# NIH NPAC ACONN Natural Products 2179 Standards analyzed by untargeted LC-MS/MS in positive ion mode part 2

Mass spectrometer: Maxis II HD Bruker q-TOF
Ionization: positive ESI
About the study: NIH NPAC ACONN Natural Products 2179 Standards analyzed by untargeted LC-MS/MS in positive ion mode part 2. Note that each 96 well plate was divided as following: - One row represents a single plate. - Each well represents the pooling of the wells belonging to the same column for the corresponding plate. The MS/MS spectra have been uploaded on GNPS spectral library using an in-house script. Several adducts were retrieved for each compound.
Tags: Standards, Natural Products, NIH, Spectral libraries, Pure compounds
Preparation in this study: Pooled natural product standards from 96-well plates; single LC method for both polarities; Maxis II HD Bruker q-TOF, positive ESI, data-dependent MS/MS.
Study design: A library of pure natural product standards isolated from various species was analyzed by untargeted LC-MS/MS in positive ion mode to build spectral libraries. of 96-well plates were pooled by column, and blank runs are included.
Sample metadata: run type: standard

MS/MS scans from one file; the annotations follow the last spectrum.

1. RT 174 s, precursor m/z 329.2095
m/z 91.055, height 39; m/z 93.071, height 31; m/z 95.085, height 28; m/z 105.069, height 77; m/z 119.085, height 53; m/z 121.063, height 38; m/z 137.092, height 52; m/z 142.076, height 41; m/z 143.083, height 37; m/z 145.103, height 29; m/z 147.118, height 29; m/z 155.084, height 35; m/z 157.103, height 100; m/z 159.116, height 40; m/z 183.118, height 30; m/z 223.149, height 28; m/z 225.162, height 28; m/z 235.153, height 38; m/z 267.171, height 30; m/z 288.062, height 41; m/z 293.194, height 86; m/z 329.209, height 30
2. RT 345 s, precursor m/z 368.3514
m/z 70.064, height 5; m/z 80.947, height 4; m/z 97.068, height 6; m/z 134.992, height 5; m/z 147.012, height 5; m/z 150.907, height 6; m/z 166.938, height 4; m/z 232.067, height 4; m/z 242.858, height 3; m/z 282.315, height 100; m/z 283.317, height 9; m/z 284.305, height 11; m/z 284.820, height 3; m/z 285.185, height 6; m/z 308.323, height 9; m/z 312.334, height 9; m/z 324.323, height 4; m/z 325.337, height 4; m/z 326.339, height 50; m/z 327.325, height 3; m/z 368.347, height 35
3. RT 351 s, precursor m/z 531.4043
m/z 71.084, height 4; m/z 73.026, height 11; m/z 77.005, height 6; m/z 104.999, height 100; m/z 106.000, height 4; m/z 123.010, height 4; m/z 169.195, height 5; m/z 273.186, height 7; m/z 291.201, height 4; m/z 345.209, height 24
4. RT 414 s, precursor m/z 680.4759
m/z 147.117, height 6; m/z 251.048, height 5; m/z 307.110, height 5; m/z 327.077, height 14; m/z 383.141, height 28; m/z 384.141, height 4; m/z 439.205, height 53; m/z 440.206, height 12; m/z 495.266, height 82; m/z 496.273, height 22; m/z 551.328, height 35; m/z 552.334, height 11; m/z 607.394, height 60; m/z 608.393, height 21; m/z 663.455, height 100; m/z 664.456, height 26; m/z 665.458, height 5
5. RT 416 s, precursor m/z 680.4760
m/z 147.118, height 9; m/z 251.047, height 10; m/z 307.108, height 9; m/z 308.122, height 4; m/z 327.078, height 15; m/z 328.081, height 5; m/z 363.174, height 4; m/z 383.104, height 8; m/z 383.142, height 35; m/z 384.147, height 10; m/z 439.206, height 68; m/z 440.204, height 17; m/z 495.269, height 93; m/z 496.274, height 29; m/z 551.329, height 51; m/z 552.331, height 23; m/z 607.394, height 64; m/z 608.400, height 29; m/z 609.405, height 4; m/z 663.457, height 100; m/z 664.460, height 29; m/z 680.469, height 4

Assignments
1 (329.2095): The ion is C21H29O3+.
Structure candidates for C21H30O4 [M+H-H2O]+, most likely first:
CC(=O)C1=CCC2C3CC=C4CC(O)CC(O)C4(C)C3C(O)CC12C: 32%
none of these: 68%
2 (368.3514): Main product ions: 326.339 C21H44NO+, 282.315 C19H40N+. The ion is C23H46NO2+.
3 (531.4043): C30H59O5S+; most likely C30H58O5S as [M+H]+. No structure assigned.
Structure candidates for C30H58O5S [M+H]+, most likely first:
Didodecyl 3,3'-sulphinylbispropionate, CCCCCCCCCCCCOC(=O)CC[S+]([O-])CCC(=O)OCCCCCCCCCCCC: 44%
CCCCCCCCCCCCOC(=O)CCSCCC(=O)OCCCCCCC(O)CCCCC: 4%
CCCCCCCCCCCCOC(=O)CCSCC(O)C(=O)OCCCCCCCCCCCC: 3%
CCCCCCCCCCCCOC(=O)CCSCCC(=O)OCCCCCCCCCCCCO (in silico): 3%
none of these: 46%
4 (680.4759): The ion is C42H67NO4P+. Likely class: Organic phosphoric acids and derivatives.
5 (680.4760): The ion is C42H67NO4P+. Likely class: Organic phosphoric acids and derivatives.
